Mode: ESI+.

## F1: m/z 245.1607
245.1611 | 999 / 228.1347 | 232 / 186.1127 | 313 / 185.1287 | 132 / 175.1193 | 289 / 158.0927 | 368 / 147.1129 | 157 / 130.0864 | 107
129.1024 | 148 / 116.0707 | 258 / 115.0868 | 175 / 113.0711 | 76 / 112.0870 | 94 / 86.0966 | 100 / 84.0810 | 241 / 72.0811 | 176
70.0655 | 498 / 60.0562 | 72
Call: Formula C10H20N4O3, ion [M+H]+. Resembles C4:0 N-Acyl Arginine (CCCC(=O)NC(CCCN=C(N)N)C(=O)O) but not peak for peak; possibly an isomer. Eluted at 0.4 min.
Peaks:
- 245.1611 = C10H21N4O3+ precursor
- 228.1347 = C10H18N3O3+ (loss of NH3)
- 186.1127 = C9H16NO3+ (loss of CH5N3)
- 185.1287 = C9H17N2O2+ (loss of CH4N2O)
- 175.1193 = C6H15N4O2+ (loss of C4H6O)
- 158.0927 = C6H12N3O2+ (loss of C4H9NO)
- 116.0707 = C5H10NO2+ (loss of C5H11N3O)
- 115.0868 = C5H11N2O+ (loss of C5H10N2O2)
- 113.0711 = C5H9N2O+ (loss of C5H12N2O2)
- 112.0870 = C5H10N3+ (loss of C5H11NO3)
- 72.0811 = C4H10N+ (loss of C6H11N3O3)
- 70.0655 = C4H8N+ (loss of C6H13N3O3)

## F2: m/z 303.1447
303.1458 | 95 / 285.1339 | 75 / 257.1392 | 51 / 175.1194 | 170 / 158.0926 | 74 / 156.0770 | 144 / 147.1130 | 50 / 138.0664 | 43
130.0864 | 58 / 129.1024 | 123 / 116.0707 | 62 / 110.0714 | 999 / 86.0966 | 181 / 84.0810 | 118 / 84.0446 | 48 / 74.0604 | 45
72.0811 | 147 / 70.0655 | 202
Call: Composition C15H19N4O3+; not identified further. Likely class: Carboxylic acids and derivatives. (p = 0.91). Eluted at 0.4 min.
Peaks:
- 303.1458 = C15H19N4O3+ precursor
- 285.1339 = C15H17N4O2+ (loss of H2O)
- 257.1392 = C14H17N4O+ (loss of CH2O2)
- 158.0926 = C6H12N3O2+ (loss of C9H7NO)
- 156.0770 = C6H10N3O2+ (loss of C9H9NO)
- 138.0664 = C6H8N3O+ (loss of C9H11NO2)
- 130.0864 = C6H12NO2+ (loss of C9H7N3O)
- 129.1024 = C6H13N2O+ (loss of C9H6N2O2)
- 116.0707 = C5H10NO2+ (loss of C10H9N3O)
- 110.0714 = C5H8N3+ (loss of C10H11NO3)
- 86.0966 = C5H12N+
- 84.0810 = C5H10N+
- 84.0446 = C4H6NO+
- 74.0604 = C3H8NO+
- 72.0811 = C4H10N+
- 70.0655 = C4H8N+

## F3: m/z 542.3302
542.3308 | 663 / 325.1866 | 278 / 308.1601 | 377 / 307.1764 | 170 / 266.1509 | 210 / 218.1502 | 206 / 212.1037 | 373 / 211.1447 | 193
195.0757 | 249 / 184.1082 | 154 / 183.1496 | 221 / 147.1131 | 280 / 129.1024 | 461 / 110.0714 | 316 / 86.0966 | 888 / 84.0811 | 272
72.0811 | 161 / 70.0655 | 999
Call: Ion C24H44N7O7+, likely [M+H]+ of C24H43N7O7; structure open. Likely class: Polypeptides. (p = 0.97). Eluted at 0.5 min.
Candidates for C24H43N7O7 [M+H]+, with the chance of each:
- CC(C)CC(NC(=O)C1CCCN1C(=O)C(N)CC(N)=O)C(=O)NC(C)C(=O)NC(CCCCN)C(=O)O (in silico) (15%)
- none of these (85%)
Peaks:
- 542.3308 = C24H44N7O7+ precursor
- 325.1866 = C15H25N4O4+
- 308.1601 = C15H22N3O4+
- 266.1509 = C13H20N3O3+
- 218.1502 = C9H20N3O3+
- 212.1037 = C9H14N3O3+
- 211.1447 = C11H19N2O2+
- 195.0757 = C7H9N5O2+•
- 184.1082 = C8H14N3O2+
- 183.1496 = C10H19N2O+
- 147.1131 = C6H15N2O2+
- 129.1024 = C6H13N2O+
- 110.0714 = C5H8N3+
- 86.0966 = C5H12N+
- 84.0811 = C5H10N+
- 72.0811 = C4H10N+
- 70.0655 = C4H8N+

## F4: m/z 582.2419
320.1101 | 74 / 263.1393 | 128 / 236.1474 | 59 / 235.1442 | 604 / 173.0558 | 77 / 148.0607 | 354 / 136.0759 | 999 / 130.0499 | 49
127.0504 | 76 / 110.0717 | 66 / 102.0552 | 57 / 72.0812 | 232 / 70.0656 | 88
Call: Ion C25H36N5O11+, likely [M+H]+ of C25H35N5O11; structure open. Likely class: Polypeptides. (p = 0.98). Eluted at 0.5 min.
Candidates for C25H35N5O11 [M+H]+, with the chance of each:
- CC(C)C(NC(=O)C(N)Cc1ccc(O)cc1)C(=O)NCC(=O)NC(CC(=O)O)C(=O)NC(CCC(=O)O)C(=O)O (in silico) (22%)
- none of these (78%)
Peaks:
- 320.1101 = C11H18N3O8+
- 263.1393 = C14H19N2O3+
- 235.1442 = C13H19N2O2+
- 173.0558 = C6H9N2O4+
- 148.0607 = C5H10NO4+
- 136.0759 = C8H10NO+
- 130.0499 = C5H8NO3+
- 127.0504 = C5H7N2O2+
- 110.0717 = C5H8N3+
- 102.0552 = C4H8NO2+
- 72.0812 = C4H10N+
- 70.0656 = C4H8N+

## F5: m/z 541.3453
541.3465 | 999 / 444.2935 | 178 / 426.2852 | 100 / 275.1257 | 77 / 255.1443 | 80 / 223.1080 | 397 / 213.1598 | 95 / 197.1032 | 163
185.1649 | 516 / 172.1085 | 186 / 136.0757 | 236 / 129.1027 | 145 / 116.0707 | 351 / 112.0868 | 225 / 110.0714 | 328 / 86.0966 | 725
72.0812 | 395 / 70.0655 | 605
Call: Ion C24H45N8O6+, likely [M+H]+ of C24H44N8O6; structure open. Likely class: Polypeptides. (p = 0.98). Eluted at 0.6 min.
Peaks:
- 541.3465 = C24H45N8O6+ precursor
- 444.2935 = C19H38N7O5+ (loss of C5H7NO)
- 275.1257 = C12H15N6O2+
- 255.1443 = C9H17N7O2+•
- 223.1080 = C11H15N2O3+
- 213.1598 = C11H21N2O2+
- 185.1649 = C10H21N2O+
- 172.1085 = C7H14N3O2+
- 136.0757 = C8H10NO+
- 129.1027 = C6H13N2O+
- 116.0707 = C5H10NO2+
- 112.0868 = C5H10N3+
- 110.0714 = C5H8N3+
- 86.0966 = C5H12N+
- 72.0812 = C4H10N+
- 70.0655 = C4H8N+

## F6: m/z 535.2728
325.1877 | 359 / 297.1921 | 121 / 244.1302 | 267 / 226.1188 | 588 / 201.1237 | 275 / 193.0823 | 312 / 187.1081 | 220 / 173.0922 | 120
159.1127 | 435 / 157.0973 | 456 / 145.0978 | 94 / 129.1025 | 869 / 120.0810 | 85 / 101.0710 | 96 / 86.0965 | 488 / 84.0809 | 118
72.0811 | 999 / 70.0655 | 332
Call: Ion C21H39N6O10+, likely [M+H]+ of C21H38N6O10; structure open. Likely class: Polypeptides. (p = 0.94). Eluted at 0.6 min.
Peaks:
- 325.1877 = C15H25N4O4+
- 244.1302 = C10H18N3O4+
- 226.1188 = C10H16N3O3+
- 201.1237 = C9H17N2O3+
- 193.0823 = C6H13N2O5+
- 187.1081 = C8H15N2O3+
- 173.0922 = C7H13N2O3+
- 159.1127 = C7H15N2O2+
- 157.0973 = C7H13N2O2+
- 145.0978 = C6H13N2O2+
- 129.1025 = C6H13N2O+
- 120.0810 = C8H10N+
- 101.0710 = C4H9N2O+
- 86.0965 = C5H12N+
- 84.0809 = C5H10N+
- 72.0811 = C4H10N+
- 70.0655 = C4H8N+

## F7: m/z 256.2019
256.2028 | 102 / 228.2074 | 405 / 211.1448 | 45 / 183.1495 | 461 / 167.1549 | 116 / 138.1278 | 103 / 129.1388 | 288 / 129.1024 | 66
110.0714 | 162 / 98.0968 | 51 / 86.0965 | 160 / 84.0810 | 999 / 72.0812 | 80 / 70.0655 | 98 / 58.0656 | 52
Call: Best ion formula, uncertain: C13H26N3O2+. (p = 0.71). Eluted at 0.7 min.
Peaks:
- 256.2028 = C13H26N3O2+ precursor
- 228.2074 = C12H26N3O+ (loss of CO)
- 211.1448 = C11H19N2O2+ (loss of C2H7N)
- 183.1495 = C10H19N2O+ (loss of C3H7NO)
- 167.1549 = C10H19N2+ (loss of C3H7NO2)
- 138.1278 = C9H16N+ (loss of C4H10N2O2)
- 129.1388 = C7H17N2+ (loss of C6H9NO2)
- 129.1024 = C6H13N2O+ (loss of C7H13NO)
- 110.0714 = C5H8N3+ (loss of C8H18O2)
- 98.0968 = C6H12N+ (loss of C7H14N2O2)
- 86.0965 = C5H12N+ (loss of C8H14N2O2)
- 84.0810 = C5H10N+ (loss of C8H16N2O2)
- 72.0812 = C4H10N+ (loss of C9H16N2O2)
- 70.0655 = C4H8N+ (loss of C9H18N2O2)
- 58.0656 = C3H8N+ (loss of C10H18N2O2)

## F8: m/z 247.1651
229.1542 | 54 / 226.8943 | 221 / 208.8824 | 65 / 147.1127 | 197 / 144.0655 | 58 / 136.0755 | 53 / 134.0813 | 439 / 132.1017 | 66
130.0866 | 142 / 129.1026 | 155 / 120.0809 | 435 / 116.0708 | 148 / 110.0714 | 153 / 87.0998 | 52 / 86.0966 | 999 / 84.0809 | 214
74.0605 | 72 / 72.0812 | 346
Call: Ion C11H23N2O4+, likely [M+H]+ of C11H22N2O4; structure open. Likely class: Carboxylic acids and derivatives. (p = 0.95). Eluted at 0.9 min.
Peaks:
- 229.1542 = C11H21N2O3+ (loss of H2O)
- 147.1127 = C6H15N2O2+ (loss of C5H8O2)
- 144.0655 = C6H10NO3+ (loss of C5H13NO)
- 136.0755 = C8H10NO+ (loss of C3H13NO3)
- 134.0813 = C5H12NO3+ (loss of C6H11NO)
- 132.1017 = C6H14NO2+ (loss of C5H9NO2)
- 130.0866 = C6H12NO2+ (loss of C5H11NO2)
- 129.1026 = C6H13N2O+ (loss of C5H10O3)
- 120.0809 = C8H10N+ (loss of C3H13NO4)
- 116.0708 = C5H10NO2+ (loss of C6H13NO2)
- 86.0966 = C5H12N+ (loss of C6H11NO4)
- 84.0809 = C5H10N+ (loss of C6H13NO4)
- 74.0605 = C3H8NO+ (loss of C8H15NO3)
- 72.0812 = C4H10N+ (loss of C7H13NO4)

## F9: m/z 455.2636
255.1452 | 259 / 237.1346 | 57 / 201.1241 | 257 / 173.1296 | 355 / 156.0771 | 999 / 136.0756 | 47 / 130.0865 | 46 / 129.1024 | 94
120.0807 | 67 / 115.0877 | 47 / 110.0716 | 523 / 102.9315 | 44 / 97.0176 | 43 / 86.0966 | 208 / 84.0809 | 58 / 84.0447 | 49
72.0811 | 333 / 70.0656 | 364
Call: Ion C20H35N6O6+, likely [M+H]+ of C20H34N6O6; structure open. Likely class: Polypeptides. (p = 0.99). Eluted at 1.9 min.
Candidates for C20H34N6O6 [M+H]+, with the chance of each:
- CC(C)CC(NC(=O)C(N)CO)C(=O)NC(C(=O)NC(Cc1cnc[nH]1)C(=O)O)C(C)C (in silico) (8%)
- CCC(C)C(NC(=O)C(N)CO)C(=O)NC(C(=O)NC(Cc1cnc[nH]1)C(=O)O)C(C)C (in silico) (5%)
- none of these (87%)
Peaks:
- 255.1452 = C11H19N4O3+
- 237.1346 = C11H17N4O2+
- 201.1241 = C9H17N2O3+
- 173.1296 = C8H17N2O2+
- 156.0771 = C6H10N3O2+
- 136.0756 = C8H10NO+
- 130.0865 = C6H12NO2+
- 129.1024 = C6H13N2O+
- 120.0807 = C8H10N+
- 115.0877 = C5H11N2O+
- 110.0716 = C5H8N3+
- 86.0966 = C5H12N+
- 84.0809 = C5H10N+
- 84.0447 = C4H6NO+
- 72.0811 = C4H10N+
- 70.0656 = C4H8N+

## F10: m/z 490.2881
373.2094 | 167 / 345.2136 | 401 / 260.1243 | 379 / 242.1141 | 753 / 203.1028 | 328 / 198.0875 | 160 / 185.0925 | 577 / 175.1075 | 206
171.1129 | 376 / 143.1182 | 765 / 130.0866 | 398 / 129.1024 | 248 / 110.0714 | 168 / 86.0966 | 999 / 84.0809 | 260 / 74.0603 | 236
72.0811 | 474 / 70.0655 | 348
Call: Ion C21H40N5O8+, likely [M+H]+ of C21H39N5O8; structure open. Likely class: Polypeptides. (p = 0.92). Eluted at 2.2 min.
Peaks:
- 373.2094 = C16H29N4O6+ (loss of C5H11NO2)
- 345.2136 = C15H29N4O5+ (loss of C6H11NO3)
- 260.1243 = C10H18N3O5+
- 242.1141 = C10H16N3O4+
- 203.1028 = C8H15N2O4+
- 198.0875 = C8H12N3O3+
- 185.0925 = C8H13N2O3+
- 175.1075 = C7H15N2O3+
- 171.1129 = C8H15N2O2+
- 143.1182 = C7H15N2O+
- 130.0866 = C6H12NO2+
- 129.1024 = C6H13N2O+
- 110.0714 = C5H8N3+
- 86.0966 = C5H12N+
- 84.0809 = C5H10N+
- 74.0603 = C3H8NO+
- 72.0811 = C4H10N+
- 70.0655 = C4H8N+

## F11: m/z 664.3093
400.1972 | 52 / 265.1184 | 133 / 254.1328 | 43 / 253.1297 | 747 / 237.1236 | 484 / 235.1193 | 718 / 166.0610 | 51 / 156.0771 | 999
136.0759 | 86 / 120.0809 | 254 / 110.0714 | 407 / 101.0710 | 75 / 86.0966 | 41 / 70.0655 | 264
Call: Ion C33H42N7O8+, likely [M+H]+ of C33H41N7O8; structure open. Likely class: Polypeptides. (p = 0.98). Eluted at 2.4 min.
Candidates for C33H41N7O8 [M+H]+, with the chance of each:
- CC(O)C(N)C(=O)NC(Cc1ccc(O)cc1)C(=O)NC(Cc1ccccc1)C(=O)N1CCCC1C(=O)NC(Cc1cnc[nH]1)C(=O)O (in silico) (21%)
- none of these (79%)
Peaks:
- 265.1184 = C13H17N2O4+
- 253.1297 = C11H17N4O3+
- 237.1236 = C12H17N2O3+
- 235.1193 = C11H15N4O2+
- 166.0610 = C7H8N3O2+
- 156.0771 = C6H10N3O2+
- 136.0759 = C8H10NO+
- 120.0809 = C8H10N+
- 110.0714 = C5H8N3+
- 101.0710 = C4H9N2O+
- 86.0966 = C5H12N+
- 70.0655 = C4H8N+

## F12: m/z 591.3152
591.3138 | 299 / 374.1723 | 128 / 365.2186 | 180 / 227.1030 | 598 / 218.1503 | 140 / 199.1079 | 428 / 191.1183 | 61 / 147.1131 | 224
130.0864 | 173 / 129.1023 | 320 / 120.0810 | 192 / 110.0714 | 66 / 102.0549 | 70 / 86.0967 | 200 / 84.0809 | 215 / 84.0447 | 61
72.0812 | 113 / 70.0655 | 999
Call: Ion C28H43N6O8+, likely [M+H]+ of C28H42N6O8; structure open. (p = 0.91). Eluted at 2.4 min.
Candidates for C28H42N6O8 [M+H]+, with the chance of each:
- CC(NC(=O)C(Cc1ccccc1)NC(=O)C(CCC(=O)O)NC(=O)C1CCCN1)C(=O)NC(CCCCN)C(=O)O (in silico) (22%)
- none of these (78%)
Peaks:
- 591.3138 = C28H43N6O8+ precursor
- 374.1723 = C19H24N3O5+
- 227.1030 = C10H15N2O4+
- 218.1503 = C9H20N3O3+
- 199.1079 = C9H15N2O3+
- 191.1183 = C11H15N2O+
- 147.1131 = C6H15N2O2+
- 130.0864 = C6H12NO2+
- 129.1023 = C6H13N2O+
- 120.0810 = C8H10N+
- 110.0714 = C5H8N3+
- 102.0549 = C4H8NO2+
- 86.0967 = C5H12N+
- 84.0809 = C5H10N+
- 84.0447 = C4H6NO+
- 72.0812 = C4H10N+
- 70.0655 = C4H8N+

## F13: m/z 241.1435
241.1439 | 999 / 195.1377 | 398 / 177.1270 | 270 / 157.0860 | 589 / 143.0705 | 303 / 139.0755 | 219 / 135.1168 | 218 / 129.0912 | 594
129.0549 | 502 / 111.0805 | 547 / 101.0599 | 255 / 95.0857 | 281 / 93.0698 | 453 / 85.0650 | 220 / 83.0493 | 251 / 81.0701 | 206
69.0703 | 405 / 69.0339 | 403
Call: Ion C13H21O4+, likely [M+H]+ of C13H20O4; structure open. (p = 0.90). Eluted at 3.1 min.
Peaks:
- 241.1439 = C13H21O4+ precursor
- 195.1377 = C12H19O2+ (loss of CH2O2)
- 177.1270 = C12H17O+ (loss of CH2O2 + H2O)
- 157.0860 = C8H13O3+ (loss of C5H8O)
- 143.0705 = C7H11O3+ (loss of C6H10O)
- 139.0755 = C8H11O2+ (loss of C5H10O2)
- 135.1168 = C10H15+ (loss of C3H6O4)
- 129.0912 = C7H13O2+ (loss of C6H8O2)
- 129.0549 = C6H9O3+ (loss of C7H12O)
- 111.0805 = C7H11O+ (loss of C6H10O3)
- 101.0599 = C5H9O2+ (loss of C8H12O2)
- 95.0857 = C7H11+ (loss of C6H10O4)
- 93.0698 = C7H9+ (loss of C6H12O4)
- 85.0650 = C5H9O+ (loss of C8H12O3)
- 83.0493 = C5H7O+ (loss of C8H14O3)
- 81.0701 = C6H9+ (loss of C7H12O4)
- 69.0703 = C5H9+ (loss of C8H12O4)
- 69.0339 = C4H5O+ (loss of C9H16O3)

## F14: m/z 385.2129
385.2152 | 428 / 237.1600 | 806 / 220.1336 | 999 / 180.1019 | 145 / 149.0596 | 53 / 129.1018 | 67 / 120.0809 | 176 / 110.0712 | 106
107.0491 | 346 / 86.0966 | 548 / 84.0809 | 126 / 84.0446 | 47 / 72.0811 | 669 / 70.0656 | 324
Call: Composition C22H29N2O4+; not identified further. (p = 0.98). Eluted at 3.2 min.
Peaks:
- 385.2152 = C22H29N2O4+ precursor
- 237.1600 = C13H21N2O2+ (loss of C9H8O2)
- 220.1336 = C13H18NO2+ (loss of C9H11NO2)
- 180.1019 = C10H14NO2+
- 149.0596 = C9H9O2+
- 129.1018 = C6H13N2O+
- 120.0809 = C8H10N+
- 107.0491 = C7H7O+
- 86.0966 = C5H12N+
- 84.0809 = C5H10N+
- 84.0446 = C4H6NO+
- 72.0811 = C4H10N+
- 70.0656 = C4H8N+

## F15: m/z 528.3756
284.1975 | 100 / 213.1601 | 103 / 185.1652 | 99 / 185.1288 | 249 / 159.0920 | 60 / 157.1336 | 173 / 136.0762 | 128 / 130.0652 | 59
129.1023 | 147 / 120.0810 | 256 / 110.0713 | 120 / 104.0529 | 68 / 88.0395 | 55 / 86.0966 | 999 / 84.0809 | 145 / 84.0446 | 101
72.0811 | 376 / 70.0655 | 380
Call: Ion C26H50N5O6+, likely [M+H]+ of C26H49N5O6; structure open. (p = 0.97). Eluted at 3.6 min.
Peaks:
- 284.1975 = C14H26N3O3+
- 213.1601 = C11H21N2O2+
- 185.1652 = C10H21N2O+
- 185.1288 = C9H17N2O2+
- 159.0920 = C10H11N2+
- 157.1336 = C8H17N2O+
- 136.0762 = C8H10NO+
- 130.0652 = C9H8N+
- 129.1023 = C6H13N2O+
- 120.0810 = C8H10N+
- 110.0713 = C5H8N3+
- 88.0395 = C3H6NO2+
- 86.0966 = C5H12N+
- 84.0809 = C5H10N+
- 84.0446 = C4H6NO+
- 72.0811 = C4H10N+
- 70.0655 = C4H8N+

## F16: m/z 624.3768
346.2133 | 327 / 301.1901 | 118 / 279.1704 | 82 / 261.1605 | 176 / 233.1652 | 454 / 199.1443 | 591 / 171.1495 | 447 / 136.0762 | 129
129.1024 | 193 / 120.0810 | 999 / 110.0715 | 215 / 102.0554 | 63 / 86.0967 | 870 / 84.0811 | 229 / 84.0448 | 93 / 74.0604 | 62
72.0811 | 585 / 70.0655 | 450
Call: Ion C34H50N5O6+, likely [M+H]+ of C34H49N5O6; structure open. Likely class: Carboxylic acids and derivatives. (p = 0.91). Eluted at 4.0 min.
Candidates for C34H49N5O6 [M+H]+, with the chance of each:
- CCC(C)C(NC(=O)C(Cc1ccccc1)NC(=O)C(NC(=O)C(N)C(C)C)C(C)C)C(=O)NC(Cc1ccccc1)C(=O)O (in silico) (18%)
- none of these (82%)
Peaks:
- 346.2133 = C19H28N3O3+
- 301.1901 = C16H23N5O+•
- 279.1704 = C15H23N2O3+
- 261.1605 = C15H21N2O2+
- 233.1652 = C14H21N2O+
- 199.1443 = C10H19N2O2+
- 171.1495 = C9H19N2O+
- 136.0762 = C8H10NO+
- 129.1024 = C6H13N2O+
- 120.0810 = C8H10N+
- 110.0715 = C5H8N3+
- 102.0554 = C4H8NO2+
- 86.0967 = C5H12N+
- 84.0811 = C5H10N+
- 84.0448 = C4H6NO+
- 74.0604 = C3H8NO+
- 72.0811 = C4H10N+
- 70.0655 = C4H8N+

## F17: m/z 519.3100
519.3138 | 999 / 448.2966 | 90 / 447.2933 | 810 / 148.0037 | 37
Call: No confident match or formula. Eluted at 4.6 min.

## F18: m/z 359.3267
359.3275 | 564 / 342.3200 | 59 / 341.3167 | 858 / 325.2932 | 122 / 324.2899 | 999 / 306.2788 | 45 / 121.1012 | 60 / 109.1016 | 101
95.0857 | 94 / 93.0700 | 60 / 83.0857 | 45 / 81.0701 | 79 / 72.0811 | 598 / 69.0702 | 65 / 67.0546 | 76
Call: Ion C20H43N2O3+, likely [M+H]+ of C20H42N2O3; structure open. (p = 1.00). Eluted at 4.6 min.
Candidates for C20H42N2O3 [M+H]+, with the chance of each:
- NCCCCNC(=O)CCCCCCCCC(O)CCCCCCO (in silico) (9%)
- NCCCCNC(=O)CCCCCCCC(O)CCCCCCCO (in silico) (7%)
- none of these (84%)
Peaks:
- 359.3275 = C20H43N2O3+ precursor
- 341.3167 = C20H41N2O2+ (loss of H2O)
- 324.2899 = C20H38NO2+ (loss of H2O + NH3)
- 306.2788 = C20H36NO+ (loss of 2 H2O + NH3)
- 121.1012 = C9H13+
- 109.1016 = C8H13+
- 95.0857 = C7H11+
- 93.0700 = C7H9+
- 83.0857 = C6H11+
- 81.0701 = C6H9+
- 72.0811 = C4H10N+
- 69.0702 = C5H9+
- 67.0546 = C5H7+

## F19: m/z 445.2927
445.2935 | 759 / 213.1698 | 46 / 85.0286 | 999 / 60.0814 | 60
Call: Composition C25H42NaO5+; not identified further. Another ion of the same compound would help confirm this. (p = 0.97). Eluted at 5.5 min.
Peaks:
- 445.2935 = C25H42NaO5+ precursor
- 85.0286 = C4H5O2+

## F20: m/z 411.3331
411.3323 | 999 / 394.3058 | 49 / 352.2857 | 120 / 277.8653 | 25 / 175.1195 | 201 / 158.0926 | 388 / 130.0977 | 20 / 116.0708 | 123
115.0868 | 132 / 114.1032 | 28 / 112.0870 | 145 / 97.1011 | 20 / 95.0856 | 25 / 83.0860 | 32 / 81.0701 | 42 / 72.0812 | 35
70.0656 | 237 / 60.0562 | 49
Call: Level 3: C22H42N4O3 | [M+H]+ | FA 16:1 amide of arginine or isomer. Compound class: N-acyl amide. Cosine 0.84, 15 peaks. Eluted at 5.6 min.
Peaks:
- 411.3323 = C22H43N4O3+ precursor
- 352.2857 = C21H38NO3+ (loss of CH5N3)
- 175.1195 = C6H15N4O2+
- 158.0926 = C6H12N3O2+
- 130.0977 = C5H12N3O+
- 116.0708 = C5H10NO2+
- 115.0868 = C5H11N2O+
- 114.1032 = C5H12N3+
- 112.0870 = C5H10N3+
- 97.1011 = C7H13+
- 95.0856 = C7H11+
- 83.0860 = C6H11+
- 81.0701 = C6H9+
- 72.0812 = C4H10N+
- 70.0656 = C4H8N+

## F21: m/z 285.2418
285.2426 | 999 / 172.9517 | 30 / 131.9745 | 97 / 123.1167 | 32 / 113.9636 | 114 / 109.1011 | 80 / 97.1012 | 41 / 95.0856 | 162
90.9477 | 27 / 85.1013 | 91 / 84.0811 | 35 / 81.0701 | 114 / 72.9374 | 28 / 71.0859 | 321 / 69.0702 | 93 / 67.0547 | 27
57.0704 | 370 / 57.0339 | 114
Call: Composition C17H33O3+; not identified further. (p = 0.98). Eluted at 5.9 min.
Peaks:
- 285.2426 = C17H33O3+ precursor
- 123.1167 = C9H15+ (loss of C8H18O3)
- 109.1011 = C8H13+ (loss of C9H20O3)
- 97.1012 = C7H13+ (loss of C10H20O3)
- 95.0856 = C7H11+ (loss of C10H22O3)
- 85.1013 = C6H13+
- 81.0701 = C6H9+
- 71.0859 = C5H11+
- 69.0702 = C5H9+
- 67.0547 = C5H7+
- 57.0704 = C4H9+
- 57.0339 = C3H5O+

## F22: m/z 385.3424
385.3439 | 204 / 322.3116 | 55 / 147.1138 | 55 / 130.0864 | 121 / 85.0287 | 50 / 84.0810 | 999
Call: Ion C22H45N2O3+, likely [M+H]+ of C22H44N2O3; structure open. Likely class: Carboxylic acids and derivatives. (p = 0.97). Eluted at 6.1 min.
Candidates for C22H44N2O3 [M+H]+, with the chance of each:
- 2-amino-6-(hexadecanoylamino)hexanoic acid, CCCCCCCCCCCCCCCC(=O)NCCCCC(N)C(=O)O (18%)
- Lys-C16:0, CCCCCCCCCCCCCCCC(=O)NC(CCCCN)C(=O)O (12%)
- none of these (70%)
Peaks:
- 385.3439 = C22H45N2O3+ precursor
- 322.3116 = C21H40NO+ (loss of CH5NO2)
- 147.1138 = C6H15N2O2+
- 130.0864 = C6H12NO2+
- 85.0287 = C4H5O2+
- 84.0810 = C5H10N+

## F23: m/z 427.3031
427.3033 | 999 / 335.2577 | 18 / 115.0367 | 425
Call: Ion C22H44NaO6+, likely [M+Na]+ of C22H44O6; structure open. (p = 0.96). Eluted at 6.3 min.
Peaks:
- 427.3033 = C22H44NaO6+ precursor
- 335.2577 = C21H35O3+ (loss of CH9NaO3)
- 115.0367 = C3H8NaO3+

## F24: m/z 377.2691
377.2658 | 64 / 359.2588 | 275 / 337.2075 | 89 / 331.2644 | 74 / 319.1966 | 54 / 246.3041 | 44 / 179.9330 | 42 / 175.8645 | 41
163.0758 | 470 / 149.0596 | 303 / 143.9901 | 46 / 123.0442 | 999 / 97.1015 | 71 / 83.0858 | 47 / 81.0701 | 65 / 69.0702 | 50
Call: Composition C23H37O4+; not identified further. (p = 0.99). Eluted at 6.7 min.
Peaks:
- 377.2658 = C23H37O4+ precursor
- 359.2588 = C23H35O3+ (loss of H2O)
- 331.2644 = C22H35O2+ (loss of CH2O2)
- 163.0758 = C10H11O2+
- 149.0596 = C9H9O2+
- 123.0442 = C7H7O2+
- 97.1015 = C7H13+
- 83.0858 = C6H11+
- 81.0701 = C6H9+
- 69.0702 = C5H9+

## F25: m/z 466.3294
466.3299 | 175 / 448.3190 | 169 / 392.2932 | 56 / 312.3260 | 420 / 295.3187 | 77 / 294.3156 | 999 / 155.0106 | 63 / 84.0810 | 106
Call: Composition C23H49NO6P+; not identified further. Likely class: Glycerophospholipids. (p = 1.00). Eluted at 7.0 min.
Peaks:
- 466.3299 = C23H49NO6P+ precursor
- 448.3190 = C23H47NO5P+ (loss of H2O)
- 392.2932 = C20H43NO4P+ (loss of C3H6O2)
- 312.3260 = C20H42NO+ (loss of C3H7O5P)
- 294.3156 = C20H40N+ (loss of C3H9O6P)
- 155.0106 = C3H8O5P+
- 84.0810 = C5H10N+

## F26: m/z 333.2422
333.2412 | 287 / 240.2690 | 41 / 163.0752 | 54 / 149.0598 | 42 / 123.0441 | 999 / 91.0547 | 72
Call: Composition C21H33O3+; not identified further. (p = 0.99). Eluted at 7.2 min.
Peaks:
- 333.2412 = C21H33O3+ precursor
- 163.0752 = C10H11O2+ (loss of C11H22O)
- 149.0598 = C9H9O2+ (loss of C12H24O)
- 123.0441 = C7H7O2+
- 91.0547 = C7H7+

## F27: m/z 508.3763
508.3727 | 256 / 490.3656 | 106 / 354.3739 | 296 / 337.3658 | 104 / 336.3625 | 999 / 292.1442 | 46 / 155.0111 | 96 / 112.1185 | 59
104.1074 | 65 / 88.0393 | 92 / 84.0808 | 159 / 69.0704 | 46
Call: Best ion formula, uncertain: C26H55NO6P+. (p = 0.54). Eluted at 8.0 min.
Peaks:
- 508.3727 = C26H55NO6P+ precursor
- 490.3656 = C26H53NO5P+ (loss of H2O)
- 354.3739 = C23H48NO+ (loss of C3H7O5P)
- 336.3625 = C23H46N+ (loss of C3H9O6P)
- 155.0111 = C3H8O5P+
- 104.1074 = C5H14NO+
- 88.0393 = C3H6NO2+
- 84.0808 = C5H10N+
- 69.0704 = C5H9+

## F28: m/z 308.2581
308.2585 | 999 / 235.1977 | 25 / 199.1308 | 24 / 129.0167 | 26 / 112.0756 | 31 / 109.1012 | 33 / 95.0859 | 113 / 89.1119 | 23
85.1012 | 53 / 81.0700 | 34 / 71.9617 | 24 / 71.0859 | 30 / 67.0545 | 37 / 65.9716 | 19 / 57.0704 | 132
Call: Composition C19H34NO2+; not identified further. (p = 0.99). Eluted at 8.1 min.
Peaks:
- 308.2585 = C19H34NO2+ precursor
- 112.0756 = C6H10NO+ (loss of C13H24O)
- 109.1012 = C8H13+ (loss of C11H21NO2)
- 95.0859 = C7H11+
- 85.1012 = C6H13+
- 81.0700 = C6H9+
- 71.0859 = C5H11+
- 67.0545 = C5H7+
- 57.0704 = C4H9+

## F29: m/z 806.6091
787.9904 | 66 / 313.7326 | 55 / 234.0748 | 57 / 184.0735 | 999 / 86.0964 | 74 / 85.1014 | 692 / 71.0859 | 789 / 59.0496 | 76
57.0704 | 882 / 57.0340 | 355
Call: Level 4: C47H85NO7P+. Eluted at 8.1 min.
Peaks:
- 234.0748 = C5H17NO7P+
- 184.0735 = C5H15NO4P+
- 86.0964 = C5H12N+
- 85.1014 = C6H13+
- 71.0859 = C5H11+
- 59.0496 = C3H7O+
- 57.0704 = C4H9+
- 57.0340 = C3H5O+

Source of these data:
Sample origin: Mus musculus
Mass spectrometer: Q Exactive
This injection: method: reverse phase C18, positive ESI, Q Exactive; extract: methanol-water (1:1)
Title: ABX 3D Mouse Plates 1-16
